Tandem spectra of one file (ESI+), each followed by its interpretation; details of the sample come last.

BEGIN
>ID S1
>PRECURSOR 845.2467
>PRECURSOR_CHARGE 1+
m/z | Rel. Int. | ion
123.0428 | 11 | 
139.0387 | 33 | C7H7O3+
139.9864 | 4 | 
147.0456 | 6 | 
165.0553 | 18 | C9H9O3+
181.0476 | 5 | 
207.0659 | 7 | C11H11O4+
291.0855 | 100 | C15H15O6+
292.0908 | 13 | 
331.0943 | 3 | 
423.1276 | 31 | C20H23O10+
424.1273 | 4 | 
807.9894 | 7 | 
END
The ion is C40H45O20+. Likely class: Flavonoids. Elutes at 94 s.
Possible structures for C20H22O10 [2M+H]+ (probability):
Oc1ccc(C2Oc3cc(OC4OCC(O)C(O)C4O)cc(O)c3CC2O)cc1O (0.30)
OCC1OC(Oc2cc(O)c3c(c2)OC(c2ccc(O)c(O)c2)C(O)C3)C(O)C1O (0.08)
none of these (0.62)

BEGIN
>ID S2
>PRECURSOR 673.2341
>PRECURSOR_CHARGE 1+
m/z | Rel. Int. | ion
153.0518 | 4 | 
155.0719 | 4 | 
181.0497 | 100 | C9H9O4+
182.0520 | 7 | 
185.0786 | 8 | 
197.0815 | 5 | C10H13O4+
199.0598 | 9 | C9H11O5+
209.0773 | 4 | 
245.0673 | 4 | 
263.0784 | 4 | 
277.1022 | 3 | 
313.1286 | 4 | C15H21O7+
325.0932 | 10 | C15H17O8+
326.0967 | 4 | 
337.0997 | 3 | 
343.1020 | 22 | C15H19O9+
415.1790 | 4 | 
END
Ion C30H41O17+, likely [M+H]+ of C30H40O17; structure open. Likely class: Tannins. Elutes at 176 s.

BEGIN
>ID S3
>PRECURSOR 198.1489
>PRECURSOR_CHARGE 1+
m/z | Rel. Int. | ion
83.0876 | 6 | 
85.0271 | 5 | 
93.0701 | 4 | C7H9+
99.0454 | 7 | 
100.0488 | 5 | 
107.0505 | 6 | 
107.0845 | 10 | C8H11+ loss of C3H9NO2
108.9958 | 6 | 
109.1065 | 6 | 
111.0799 | 6 | C7H11O+ loss of C4H9NO
118.0727 | 6 | 
118.9144 | 8 | 
119.0796 | 5 | 
122.1032 | 5 | 
135.0830 | 7 | 
140.0460 | 6 | 
142.1229 | 5 | C8H16NO+ loss of C3H4O
152.1101 | 7 | 
153.0917 | 49 | C9H13O2+ loss of C2H7N
170.1163 | 19 | 
171.0462 | 4 | 
174.0819 | 8 | 
175.9951 | 4 | 
178.9968 | 4 | 
181.0838 | 5 | 
181.1225 | 34 | C11H17O2+ loss of NH3
183.0195 | 4 | 
198.1483 | 100 | C11H20NO2+ precursor
END
The ion is C11H20NO2+. Elutes at 246 s.

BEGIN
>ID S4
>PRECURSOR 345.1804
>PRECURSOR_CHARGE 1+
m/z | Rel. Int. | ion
82.0746 | 2 | 
95.0849 | 2 | C7H11+
99.1182 | 2 | 
104.9397 | 2 | 
105.0333 | 12 | C7H5O+
123.1171 | 2 | C9H15+
145.1011 | 2 | C11H13+
149.1363 | 3 | 
161.8911 | 2 | 
163.0756 | 53 | C10H11O2+
164.0809 | 5 | 
199.1378 | 2 | 
215.0388 | 4 | 
226.9930 | 2 | 
243.0923 | 2 | 
248.9852 | 3 | 
251.0954 | 2 | 
277.0733 | 2 | 
287.2484 | 2 | 
289.0918 | 2 | 
289.1175 | 10 | C15H17N2O4+ loss of C4H8
296.1110 | 4 | 
298.3139 | 3 | 
305.1721 | 2 | 
309.2611 | 3 | 
326.1576 | 2 | 
329.2541 | 2 | 
345.1789 | 100 | C19H25N2O4+ precursor
END
The ion is C19H25N2O4+. Elutes at 342 s.

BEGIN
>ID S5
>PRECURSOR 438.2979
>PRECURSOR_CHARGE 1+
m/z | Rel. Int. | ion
101.0959 | 4 | C6H13O+
105.0320 | 6 | 
121.1066 | 3 | 
133.0881 | 3 | 
142.0232 | 4 | 
146.1121 | 3 | 
146.1267 | 3 | 
149.0591 | 12 | C9H9O2+
150.0663 | 3 | 
155.0139 | 9 | 
155.0688 | 8 | 
163.1293 | 18 | 
216.9802 | 4 | 
218.1086 | 3 | 
243.2935 | 3 | 
249.1474 | 3 | 
253.0842 | 18 | C9H18O6P+
255.1655 | 4 | 
266.2415 | 4 | 
266.2846 | 61 | C18H36N+
267.2885 | 21 | 
268.2922 | 4 | 
273.1683 | 3 | 
284.2911 | 17 | 
317.1979 | 4 | 
369.2121 | 4 | 
420.2863 | 13 | C21H43NO5P+ loss of H2O
438.2982 | 100 | C21H45NO6P+ precursor
END
The ion is C21H45NO6P+. Elutes at 352 s.

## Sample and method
Species: Homo sapiens
Instrument: maXis
This injection: material: feces
Dataset: Danone fermentation study
